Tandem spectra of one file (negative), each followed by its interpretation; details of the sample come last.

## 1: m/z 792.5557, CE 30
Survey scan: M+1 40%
x:283.265; rel_int:100; label:C18H35O2-,
x:329.248; rel_int:86; label:C22H33O2-,
x:255.233; rel_int:41; label:C16H31O2-,
x:792.560; rel_int:12; label:C45H79NO8P- (precursor),
x:281.249; rel_int:9; label:C18H33O2-,
x:512.301; rel_int:8,
x:128.011; rel_int:8; label:CH7NO4P-,
x:623.422; rel_int:8,
x:688.440; rel_int:8,
x:285.258; rel_int:8; label:C21H33-,
x:199.803; rel_int:8,
x:140.011; rel_int:7,
x:93.929; rel_int:7,
x:78.959; rel_int:7; label:O3P-
Assignment: Level 3: PE 18:0_22:5 | C45H80NO8P | [M-H]-. Double-bond positions are not determined. RT 20.7 min.

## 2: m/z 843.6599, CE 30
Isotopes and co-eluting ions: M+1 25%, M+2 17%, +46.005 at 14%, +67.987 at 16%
x:783.637; rel_int:100; label:C45H88N2O6P-,
x:78.959; rel_int:74; label:O3P-,
x:168.043; rel_int:67; label:C4H11NO4P-,
x:279.232; rel_int:7; label:C18H31O2-,
x:76.106; rel_int:5,
x:153.156; rel_int:5
Assignment: SM 41:2;O2, C46H91N2O6P, [M+HCOO]-; sphingomyelin by its class-specific fragments. Sum composition; the individual chains are not resolved. RT 20.7 min.

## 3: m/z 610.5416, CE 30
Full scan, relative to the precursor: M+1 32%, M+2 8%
x:564.536; rel_int:100; label:C36H70NO3-,
x:308.297; rel_int:69; label:C20H38NO-,
x:237.222; rel_int:21; label:C16H29O-,
x:265.254; rel_int:12; label:C18H33O-,
x:282.281; rel_int:9,
x:534.524; rel_int:8; label:C35H68NO2-,
x:283.263; rel_int:8; label:C18H35O2-,
x:532.515; rel_int:7,
x:263.238; rel_int:7; label:C18H31O-
Assignment: Composition C37H72NO5-; not identified further. Likely class: Sphingolipids. (p = 1.00). RT 20.8 min.

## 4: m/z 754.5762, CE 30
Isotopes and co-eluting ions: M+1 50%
x:307.264; rel_int:100; label:C20H35O2-,
x:335.296; rel_int:64; label:C22H39O2-,
x:309.279; rel_int:50; label:C20H37O2-,
x:754.573; rel_int:22; label:C43H81NO7P- (precursor),
x:281.249; rel_int:14; label:C18H33O2-,
x:279.232; rel_int:5; label:C18H31O2-,
x:196.037; rel_int:5,
x:140.011; rel_int:5; label:C2H7NO4P-,
x:464.313; rel_int:5; label:C23H47NO6P-,
x:705.261; rel_int:4,
x:78.959; rel_int:4; label:O3P-,
x:231.276; rel_int:3,
x:116.042; rel_int:3,
x:195.988; rel_int:3
Assignment: C43H81NO7P-; most likely C43H82NO7P as [M-H]-. No structure assigned. Likely class: Glycerophospholipids. (p = 0.97). RT 20.8 min.

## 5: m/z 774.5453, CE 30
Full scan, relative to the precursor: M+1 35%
x:327.233; rel_int:100; label:C22H31O2-,
x:283.241; rel_int:42,
x:78.959; rel_int:33; label:O3P-,
x:456.440; rel_int:29,
x:464.319; rel_int:29,
x:718.261; rel_int:28,
x:535.505; rel_int:27,
x:141.079; rel_int:26,
x:77.976; rel_int:26,
x:311.099; rel_int:24,
x:102.021; rel_int:23,
x:224.102; rel_int:23
Assignment: Lipid PE O-40:7 (C45H78NO7P, [M-H]-); chains and positions are not fixed. (p = 1.00). RT 20.8 min.

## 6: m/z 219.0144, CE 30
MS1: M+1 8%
x:129.019; rel_int:100; label:C5H5O4-,
x:99.009; rel_int:56; label:C4H3O3-,
x:71.014; rel_int:56; label:C3H3O2-,
x:111.009; rel_int:51; label:C5H3O3-,
x:57.034; rel_int:45; label:C3H5O-,
x:73.029; rel_int:16; label:C3H5O2-,
x:85.029; rel_int:16; label:C4H5O2-,
x:83.014; rel_int:15; label:C4H3O2-,
x:171.866; rel_int:8
Assignment: Composition C7H7O8-; not identified further. (p = 0.99). RT 20.8 min.

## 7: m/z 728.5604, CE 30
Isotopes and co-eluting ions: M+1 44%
x:281.249; rel_int:100; label:C18H33O2-,
x:728.561; rel_int:13; label:C41H79NO7P- (precursor),
x:283.264; rel_int:8; label:C18H35O2-,
x:309.280; rel_int:7; label:C20H37O2-,
x:464.314; rel_int:6; label:C23H47NO6P-,
x:78.959; rel_int:3,
x:446.305; rel_int:3,
x:196.038; rel_int:2,
x:140.012; rel_int:2,
x:282.252; rel_int:2
Assignment: C41H79NO7P-; most likely C41H80NO7P as [M-H]-. No structure assigned. (p = 0.99). RT 20.8 min.

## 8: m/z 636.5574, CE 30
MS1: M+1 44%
x:590.553; rel_int:100; label:C38H72NO3-,
x:336.328; rel_int:56; label:C22H42NO-,
x:235.207; rel_int:22; label:C16H27O-,
x:310.312; rel_int:9; label:C20H40NO-,
x:352.322; rel_int:8; label:C22H42NO2-,
x:293.286; rel_int:7; label:C20H37O-,
x:558.529; rel_int:6,
x:261.222; rel_int:6; label:C18H29O-,
x:542.528; rel_int:5,
x:311.292; rel_int:5,
x:249.799; rel_int:4,
x:115.964; rel_int:4,
x:356.396; rel_int:4,
x:273.173; rel_int:4
Assignment: Composition C39H74NO5-; not identified further. (p = 1.00). RT 20.9 min.

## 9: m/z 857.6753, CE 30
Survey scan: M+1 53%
x:797.654; rel_int:100; label:C46H90N2O6P-,
x:168.043; rel_int:100; label:C4H11NO4P-,
x:78.959; rel_int:91; label:O3P-,
x:798.658; rel_int:5
Assignment: Level 3: SM 42:2;O2 | C47H93N2O6P | [M+HCOO]-. Sum composition; the individual chains are not resolved. RT 20.9 min.

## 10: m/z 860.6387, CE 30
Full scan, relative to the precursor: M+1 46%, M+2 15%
x:309.280; rel_int:100; label:C20H37O2-,
x:78.959; rel_int:76; label:O3P-,
x:281.249; rel_int:69; label:C18H33O2-,
x:800.652; rel_int:61,
x:168.043; rel_int:54; label:C4H11NO4P-,
x:283.263; rel_int:33,
x:799.654; rel_int:31,
x:311.296; rel_int:22; label:C20H39O2-,
x:80.963; rel_int:6,
x:567.813; rel_int:5,
x:170.049; rel_int:5,
x:88.078; rel_int:4,
x:138.947; rel_int:3,
x:60.059; rel_int:3
Assignment: Lipid PC 38:1 (C46H90NO8P, [M+HCOO]-); chains and positions are not fixed. (p = 0.95). RT 20.9 min.

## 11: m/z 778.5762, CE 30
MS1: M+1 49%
x:303.233; rel_int:100; label:C20H31O2-,
x:331.265; rel_int:94; label:C22H35O2-,
x:778.581; rel_int:32; label:C45H81NO7P- (precursor),
x:492.345; rel_int:14; label:C25H51NO6P-,
x:78.959; rel_int:13; label:O3P-,
x:464.313; rel_int:12; label:C23H47NO6P-,
x:140.012; rel_int:11; label:C2H7NO4P-,
x:259.243; rel_int:6; label:C19H31-,
x:196.038; rel_int:6; label:C5H11NO5P-,
x:59.013; rel_int:5; label:C2H3O2-,
x:446.307; rel_int:5,
x:329.248; rel_int:5; label:C22H33O2-,
x:474.338; rel_int:4,
x:183.175; rel_int:3
Assignment: C45H81NO7P-; most likely C45H82NO7P as [M-H]-. No structure assigned. Likely class: Glycerophospholipids. (p = 0.95). RT 20.9 min.

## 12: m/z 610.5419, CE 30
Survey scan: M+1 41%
x:564.535; rel_int:100; label:C36H70NO3-,
x:308.297; rel_int:56,
x:265.255; rel_int:13; label:C18H33O-,
x:225.818; rel_int:11,
x:311.228; rel_int:10,
x:89.996; rel_int:9,
x:86.030; rel_int:9,
x:73.991; rel_int:9
Assignment: Composition C37H72NO5-; not identified further. (p = 1.00). RT 20.9 min.

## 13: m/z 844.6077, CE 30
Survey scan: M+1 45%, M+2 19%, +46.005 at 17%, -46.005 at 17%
x:339.327; rel_int:100; label:C22H43O2-,
x:152.996; rel_int:42; label:C3H6O5P-,
x:78.959; rel_int:34; label:O3P-,
x:281.248; rel_int:32; label:C18H33O2-,
x:757.571; rel_int:26,
x:475.319; rel_int:17; label:C25H48O6P-,
x:798.645; rel_int:14,
x:168.043; rel_int:7; label:C4H11NO4P-,
x:618.582; rel_int:7; label:C40H76NO3-,
x:89.024; rel_int:6; label:C3H5O3-,
x:417.243; rel_int:6; label:C28H33O3-,
x:784.628; rel_int:5,
x:59.013; rel_int:5; label:C2H3O2-,
x:493.332; rel_int:5
Assignment: PS 18:1_22:0, C46H88NO10P, [M-H]-; phosphatidylserine by its class-specific fragments. Chain lengths come from the fragments; sn-positions and double-bond positions are open. RT 21.0 min.

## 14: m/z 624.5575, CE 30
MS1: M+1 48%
x:578.552; rel_int:100; label:C37H72NO3-,
x:322.311; rel_int:17; label:C21H40NO-,
x:570.961; rel_int:15,
x:158.195; rel_int:15,
x:434.201; rel_int:13,
x:414.877; rel_int:13
Assignment: Composition C38H74NO5-; not identified further. Likely class: Sphingolipids. (p = 0.95). RT 21.0 min.

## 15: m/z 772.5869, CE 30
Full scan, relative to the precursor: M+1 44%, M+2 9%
x:309.280; rel_int:100; label:C20H37O2-,
x:283.265; rel_int:41; label:C18H35O2-,
x:772.587; rel_int:11; label:C43H83NO8P- (precursor),
x:78.959; rel_int:8; label:O3P-,
x:140.011; rel_int:3,
x:168.043; rel_int:3,
x:255.234; rel_int:3,
x:196.038; rel_int:2,
x:281.248; rel_int:2
Assignment: [M-H]- of PE 18:0_20:1, C43H84NO8P (rule-based lipid annotation). Chain lengths come from the fragments; sn-positions and double-bond positions are open. RT 21.0 min.

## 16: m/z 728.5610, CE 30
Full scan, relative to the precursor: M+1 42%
x:281.249; rel_int:100; label:C18H33O2-,
x:728.559; rel_int:18; label:C41H79NO7P- (precursor),
x:309.279; rel_int:13; label:C20H37O2-,
x:464.313; rel_int:5; label:C23H47NO6P-,
x:283.265; rel_int:5,
x:279.233; rel_int:4; label:C18H31O2-,
x:639.117; rel_int:4,
x:385.792; rel_int:3,
x:445.374; rel_int:3,
x:708.238; rel_int:3,
x:78.959; rel_int:2
Assignment: C41H79NO7P-; most likely C41H80NO7P as [M-H]-. No structure assigned. (p = 0.97). RT 21.0 min.

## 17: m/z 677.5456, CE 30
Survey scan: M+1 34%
x:112.986; rel_int:100; label:C2H2NaO4-,
x:68.996; rel_int:38; label:CH2NaO2-,
x:631.583; rel_int:3
Assignment: Composition C38H74N2NaO6-; not identified further. This ion alone may not settle the call. (p = 0.96). RT 21.1 min.

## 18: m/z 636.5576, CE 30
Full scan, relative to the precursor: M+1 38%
x:590.551; rel_int:100; label:C38H72NO3-,
x:336.327; rel_int:57; label:C22H42NO-,
x:183.121; rel_int:35,
x:329.949; rel_int:29,
x:249.299; rel_int:29
Assignment: Composition C39H74NO5-; not identified further. (p = 0.94). RT 21.1 min.

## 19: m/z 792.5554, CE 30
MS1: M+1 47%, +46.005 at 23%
x:329.249; rel_int:100; label:C22H33O2-,
x:283.264; rel_int:76; label:C18H35O2-,
x:792.550; rel_int:27; label:C45H79NO8P- (precursor),
x:255.235; rel_int:20,
x:269.248; rel_int:16; label:C17H33O2-,
x:536.501; rel_int:16,
x:765.344; rel_int:15,
x:314.325; rel_int:15,
x:194.223; rel_int:15,
x:75.953; rel_int:15,
x:177.862; rel_int:14,
x:217.793; rel_int:14,
x:102.860; rel_int:14
Assignment: C45H79NO8P-; most likely C45H80NO8P as [M-H]-. No structure assigned. (p = 1.00). RT 21.1 min.

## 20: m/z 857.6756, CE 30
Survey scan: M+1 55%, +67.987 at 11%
x:168.043; rel_int:100; label:C4H11NO4P-,
x:797.654; rel_int:93; label:C46H90N2O6P-,
x:78.959; rel_int:87; label:O3P-,
x:798.656; rel_int:7,
x:309.280; rel_int:5; label:C20H37O2-,
x:61.988; rel_int:4,
x:283.264; rel_int:3
Assignment: SM 42:2;O2, C47H93N2O6P, [M+HCOO]-; sphingomyelin by its class-specific fragments. Sum composition; the individual chains are not resolved. RT 21.1 min.

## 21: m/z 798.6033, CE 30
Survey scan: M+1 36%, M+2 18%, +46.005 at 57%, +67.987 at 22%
x:281.248; rel_int:100; label:C18H33O2-,
x:335.295; rel_int:76; label:C22H39O2-,
x:337.311; rel_int:44; label:C22H41O2-,
x:307.265; rel_int:30; label:C20H35O2-,
x:283.263; rel_int:19; label:C18H35O2-,
x:798.600; rel_int:14; label:C45H85NO8P- (precursor),
x:311.296; rel_int:12; label:C20H39O2-,
x:296.315; rel_int:11,
x:78.959; rel_int:11; label:O3P-,
x:557.776; rel_int:9,
x:309.880; rel_int:8,
x:340.167; rel_int:8,
x:71.980; rel_int:7,
x:66.077; rel_int:7
Assignment: C45H85NO8P-; most likely C45H86NO8P as [M-H]-. No structure assigned. (p = 0.94). RT 21.2 min.

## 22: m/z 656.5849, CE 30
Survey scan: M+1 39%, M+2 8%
x:610.578; rel_int:100; label:C38H76NO4-,
x:354.338; rel_int:49; label:C22H44NO2-,
x:311.294; rel_int:35,
x:255.232; rel_int:11,
x:352.321; rel_int:10; label:C22H42NO2-,
x:606.985; rel_int:9,
x:623.324; rel_int:8,
x:409.732; rel_int:8,
x:594.992; rel_int:8,
x:266.935; rel_int:8,
x:439.513; rel_int:7,
x:416.863; rel_int:7,
x:61.988; rel_int:7
Assignment: Composition C39H78NO6-; not identified further. (p = 0.98). RT 21.2 min.

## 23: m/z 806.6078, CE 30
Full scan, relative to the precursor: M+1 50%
x:359.295; rel_int:100; label:C24H39O2-,
x:806.605; rel_int:24; label:C47H85NO7P- (precursor),
x:329.248; rel_int:10; label:C22H33O2-,
x:464.313; rel_int:8; label:C23H47NO6P-,
x:255.233; rel_int:4; label:C16H31O2-,
x:140.012; rel_int:4,
x:78.959; rel_int:4,
x:331.263; rel_int:3,
x:446.303; rel_int:3,
x:267.270; rel_int:3,
x:196.038; rel_int:3,
x:746.582; rel_int:2,
x:283.263; rel_int:2,
x:168.045; rel_int:2
Assignment: C47H85NO7P-; most likely C47H86NO7P as [M-H]-. No structure assigned. (p = 0.94). RT 21.2 min.

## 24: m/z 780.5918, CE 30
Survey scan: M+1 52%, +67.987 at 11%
x:333.280; rel_int:100; label:C22H37O2-,
x:305.248; rel_int:43; label:C20H33O2-,
x:331.264; rel_int:16; label:C22H35O2-,
x:780.585; rel_int:14; label:C45H83NO7P- (precursor),
x:303.233; rel_int:11; label:C20H31O2-,
x:464.312; rel_int:6,
x:78.959; rel_int:6; label:O3P-,
x:140.012; rel_int:5; label:C2H7NO4P-,
x:492.337; rel_int:4,
x:532.791; rel_int:3,
x:669.422; rel_int:3,
x:737.951; rel_int:3,
x:304.695; rel_int:3,
x:272.274; rel_int:3
Assignment: C45H83NO7P-; most likely C45H84NO7P as [M-H]-. No structure assigned. (p = 0.98). RT 21.3 min.

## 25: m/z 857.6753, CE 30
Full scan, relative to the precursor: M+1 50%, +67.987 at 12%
x:797.655; rel_int:100; label:C46H90N2O6P-,
x:78.959; rel_int:95; label:O3P-,
x:168.043; rel_int:94; label:C4H11NO4P-,
x:797.514; rel_int:4,
x:798.656; rel_int:3,
x:328.239; rel_int:3,
x:752.960; rel_int:3,
x:327.232; rel_int:3,
x:271.761; rel_int:3,
x:130.005; rel_int:2,
x:273.223; rel_int:2
Assignment: [M+HCOO]- of SM 42:2;O2, C47H93N2O6P (rule-based lipid annotation). RT 21.3 min.

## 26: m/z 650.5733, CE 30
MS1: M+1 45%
x:604.568; rel_int:100; label:C39H74NO3-,
x:350.343; rel_int:53; label:C23H44NO-,
x:307.302; rel_int:12,
x:508.203; rel_int:11,
x:541.454; rel_int:11
Assignment: Composition C40H76NO5-; not identified further. (p = 0.99). RT 21.3 min.

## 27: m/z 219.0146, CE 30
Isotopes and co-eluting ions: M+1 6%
x:129.020; rel_int:100; label:C5H5O4-,
x:71.014; rel_int:72; label:C3H3O2-,
x:111.009; rel_int:71; label:C5H3O3-,
x:57.034; rel_int:68; label:C3H5O-,
x:99.009; rel_int:58; label:C4H3O3-,
x:73.029; rel_int:36; label:C3H5O2-,
x:85.029; rel_int:19; label:C4H5O2-,
x:83.014; rel_int:18; label:C4H3O2-,
x:67.019; rel_int:14; label:C4H3O-,
x:107.908; rel_int:11,
x:167.973; rel_int:11,
x:50.004; rel_int:8
Assignment: Composition C7H7O8-; not identified further. (p = 0.99). RT 21.3 min.

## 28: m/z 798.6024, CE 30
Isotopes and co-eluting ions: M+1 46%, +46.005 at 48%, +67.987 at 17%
x:279.233; rel_int:100; label:C18H31O2-,
x:339.326; rel_int:33; label:C22H43O2-,
x:281.250; rel_int:20,
x:798.611; rel_int:10; label:C45H85NO8P- (precursor),
x:335.297; rel_int:9; label:C22H39O2-,
x:679.264; rel_int:7,
x:521.945; rel_int:6,
x:106.991; rel_int:6; label:C2H4O3P-,
x:227.168; rel_int:5,
x:53.073; rel_int:4
Assignment: C45H85NO8P-; most likely C45H86NO8P as [M-H]-. No structure assigned. (p = 0.98). RT 21.3 min.

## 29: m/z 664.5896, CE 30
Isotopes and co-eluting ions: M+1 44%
x:618.584; rel_int:100; label:C40H76NO3-,
x:362.343; rel_int:44; label:C24H44NO-,
x:237.223; rel_int:12; label:C16H29O-,
x:364.360; rel_int:12,
x:604.680; rel_int:7,
x:226.262; rel_int:6,
x:224.911; rel_int:6,
x:207.173; rel_int:6,
x:50.017; rel_int:5
Assignment: Composition C41H78NO5-; not identified further. (p = 1.00). RT 21.4 min.

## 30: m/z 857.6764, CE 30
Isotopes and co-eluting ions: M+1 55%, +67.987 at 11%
x:168.043; rel_int:100; label:C4H11NO4P-,
x:797.656; rel_int:98; label:C46H90N2O6P-,
x:78.959; rel_int:89; label:O3P-,
x:797.517; rel_int:4,
x:450.474; rel_int:4,
x:174.224; rel_int:3,
x:61.988; rel_int:3,
x:588.712; rel_int:3
Assignment: sphingomyelin; SM 42:2;O2; C47H93N2O6P; [M+HCOO]-. RT 21.4 min.

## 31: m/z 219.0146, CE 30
x:129.019; rel_int:100; label:C5H5O4-,
x:71.014; rel_int:64; label:C3H3O2-,
x:99.009; rel_int:63; label:C4H3O3-,
x:111.009; rel_int:54; label:C5H3O3-,
x:57.034; rel_int:36; label:C3H5O-,
x:85.029; rel_int:21; label:C4H5O2-,
x:73.029; rel_int:13; label:C3H5O2-,
x:83.014; rel_int:11; label:C4H3O2-,
x:205.885; rel_int:11
Assignment: Composition C7H7O8-; not identified further. (p = 0.99). RT 21.5 min.

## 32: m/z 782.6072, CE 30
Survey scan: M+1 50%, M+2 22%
x:281.249; rel_int:100; label:C18H33O2-,
x:337.311; rel_int:30; label:C22H41O2-,
x:305.250; rel_int:23,
x:782.601; rel_int:13; label:C45H85NO7P- (precursor),
x:714.406; rel_int:9,
x:336.312; rel_int:9,
x:542.076; rel_int:8,
x:722.462; rel_int:8,
x:81.067; rel_int:7
Assignment: C45H85NO7P-; most likely C45H86NO7P as [M-H]-. No structure assigned. (p = 0.96). RT 21.5 min.

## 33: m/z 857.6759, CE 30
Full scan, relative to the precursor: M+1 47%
x:168.043; rel_int:100; label:C4H11NO4P-,
x:78.959; rel_int:94; label:O3P-,
x:797.655; rel_int:92; label:C46H90N2O6P-,
x:635.186; rel_int:7,
x:638.150; rel_int:7,
x:501.919; rel_int:7,
x:531.042; rel_int:6,
x:254.291; rel_int:6,
x:104.063; rel_int:5,
x:61.056; rel_int:5,
x:120.031; rel_int:5,
x:59.059; rel_int:5
Assignment: Lipid: SM 42:2;O2 (C47H93N2O6P, [M+HCOO]-). RT 21.6 min.

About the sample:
Acquired on: Thermo Q Exactive Orbitrap
Preparation in this study: Heart tissue (15 mg) extracted with 90% isopropanol, dried, reconstituted in acetonitrile/isopropanol/water with Splash Lipidomix standards. C18 reversed-phase UHPLC, Q Exactive Orbitrap, data-dependent MS/MS, positive and negative mode in separate runs.
Method: negative mode
Run type: pooled QC
This injection: treatment: High Fat Diet; chromatography: Reversed phase; Imtakt Cadenza CD-C18 (150 x 2.1mm, 3um); material: Heart
Project: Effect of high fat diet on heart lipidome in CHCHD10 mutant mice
